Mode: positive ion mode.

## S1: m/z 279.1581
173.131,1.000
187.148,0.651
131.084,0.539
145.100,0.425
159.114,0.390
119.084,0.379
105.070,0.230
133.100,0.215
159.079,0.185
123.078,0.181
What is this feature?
Ion C16H23O4+, likely [M+H]+ of C16H22O4; structure open. Confidence 0.92. RT 186 s.
Assigned peaks: 105.070 C8H9+ (C8H14O4 lost); 119.084 C9H11+ (C7H12O4 lost); 123.078 C8H11O+ (C8H12O3 lost); 131.084 C10H11+ (C6H12O4 lost); 133.100 C10H13+ (C6H10O4 lost); 145.100 C11H13+ (C5H10O4 lost); 159.079 C11H11O+ (C5H12O3 lost); 159.114 C12H15+ (C4H8O4 lost); 173.131 C13H17+ (C3H6O4 lost)

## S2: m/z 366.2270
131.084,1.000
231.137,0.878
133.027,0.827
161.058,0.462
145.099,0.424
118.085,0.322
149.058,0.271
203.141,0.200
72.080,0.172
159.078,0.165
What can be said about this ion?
Ion C20H32NO5+, likely [M+H]+ of C20H31NO5; structure open. Confidence 0.96. RT 193 s.
Assigned peaks: 72.080 C4H10N+; 118.085 C5H12NO2+; 131.084 C10H11+; 133.027 C8H5O2+; 145.099 C11H13+; 149.058 C9H9O2+; 159.078 C11H11O+; 161.058 C10H9O2+; 203.141 C14H19O+ (C6H13NO4 lost); 231.137 C15H19O2+ (C5H13NO3 lost)

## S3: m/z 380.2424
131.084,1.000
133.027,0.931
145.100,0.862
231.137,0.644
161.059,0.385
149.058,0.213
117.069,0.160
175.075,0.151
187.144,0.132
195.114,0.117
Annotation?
Composition C21H34NO5+; not identified further. Confidence 1.00. RT 200 s.
Assigned peaks: 117.069 C9H9+; 131.084 C10H11+; 133.027 C8H5O2+; 145.100 C11H13+; 149.058 C9H9O2+; 231.137 C15H19O2+ (C6H15NO3 lost)

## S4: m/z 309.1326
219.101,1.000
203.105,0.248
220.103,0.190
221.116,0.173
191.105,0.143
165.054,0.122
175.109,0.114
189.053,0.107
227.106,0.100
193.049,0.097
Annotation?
Ion C16H21O6+, likely [M+H]+ of C16H20O6; structure open. Confidence 0.91. RT 204 s.
Assigned peaks: 165.054 C9H9O3+ (C7H12O3 lost); 175.109 C12H15O+ (C4H6O5 lost); 189.053 C11H9O3+ (C5H12O3 lost); 191.105 C12H15O2+ (C4H6O4 lost); 203.105 C13H15O2+ (C3H6O4 lost); 219.101 C13H15O3+ (C3H6O3 lost); 221.116 C13H17O3+ (C3H4O3 lost)
Structure candidates for C16H20O6 [M+H]+, most likely first: nodulisporacid A, CCC(C)CC1(C)C=CC(=C2C(=O)OC(CC(=O)O)C2=O)O1 45%; something else 55%

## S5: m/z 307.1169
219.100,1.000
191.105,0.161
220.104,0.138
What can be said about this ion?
Composition C16H19O6+; not identified further. Confidence 0.91. RT 206 s.
Assigned peaks: 191.105 C12H15O2+ (C4H4O4 lost); 219.100 C13H15O3+ (C3H4O3 lost)

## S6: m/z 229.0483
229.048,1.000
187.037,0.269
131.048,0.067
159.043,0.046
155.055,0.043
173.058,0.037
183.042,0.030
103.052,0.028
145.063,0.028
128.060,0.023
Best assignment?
Composition C13H9O4+; not identified further. Confidence 0.99. RT 208 s.
Assigned peaks: 131.048 C9H7O+ (C4H2O3 lost); 145.063 C10H9O+ (C3O3 lost); 159.043 C10H7O2+ (C3H2O2 lost); 173.058 C11H9O2+ (C2O2 lost); 183.042 C12H7O2+ (CH2O2 lost); 187.037 C11H7O3+ (C2H2O lost); 229.048 C13H9O4+ precursor
Structure candidates for C13H8O4 [M+H]+, most likely first: CC(=O)c1cc2c(ccc3ccc(=O)oc32)o1 14%; 1,8-dihydroxybenzo[f]chromen-3-one, O=c1cc(O)c2c(ccc3cc(O)ccc32)o1 7%; 5-acetylfuro[3,2-g]chromen-7-one, CC(=O)c1cc(=O)oc2cc3occc3cc12 5%; something else 74%

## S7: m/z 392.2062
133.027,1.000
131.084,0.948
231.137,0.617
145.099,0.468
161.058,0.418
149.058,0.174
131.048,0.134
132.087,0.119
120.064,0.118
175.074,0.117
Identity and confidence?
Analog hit: Berkedrimane B | CC(=O)NC(C(=O)OC1CCC(C)(C)C2CC=C3C(=O)OCC3(O)C12C)C(C)C | [M+H]+ | delta -16.0313 | -CH4. 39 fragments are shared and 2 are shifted. That gives C21H29NO6 ([M+H]+). RT 210 s.
Assigned peaks: 131.048 C9H7O+; 131.084 C10H11+; 133.027 C8H5O2+; 145.099 C11H13+; 149.058 C9H9O2+; 161.058 C10H9O2+; 175.074 C11H11O2+; 231.137 C15H19O2+ (C6H11NO4 lost)

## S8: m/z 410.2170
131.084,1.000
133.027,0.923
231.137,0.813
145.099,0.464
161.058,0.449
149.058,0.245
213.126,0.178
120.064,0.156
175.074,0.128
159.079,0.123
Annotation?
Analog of Berkedrimane B (CC(=O)NC(C(=O)OC1CCC(C)(C)C2CC=C3C(=O)OCC3(O)C12C)C(C)C); mass difference +1.9793, +O -CH2. 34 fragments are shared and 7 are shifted. So [M+H]+ of C21H31NO7. RT 210 s.
Assigned peaks: 120.064 C4H10NO3+; 131.084 C10H11+; 133.027 C8H5O2+; 145.099 C11H13+; 149.058 C9H9O2+; 159.079 C11H11O+; 161.058 C10H9O2+; 175.074 C11H11O2+; 213.126 C15H17O+ (C6H15NO6 lost); 231.137 C15H19O2+ (C6H13NO5 lost)

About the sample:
Species: Tausonia pullulans
Acquired on: impact HD
Preparation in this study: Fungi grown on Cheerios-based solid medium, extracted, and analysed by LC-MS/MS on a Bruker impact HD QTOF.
Medium: Cheerios-based medium
Material: fungal culture extract
Title: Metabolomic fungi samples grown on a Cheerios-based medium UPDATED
Tags: Metabolomic, fungi, Microbes, Cheerios
Accession: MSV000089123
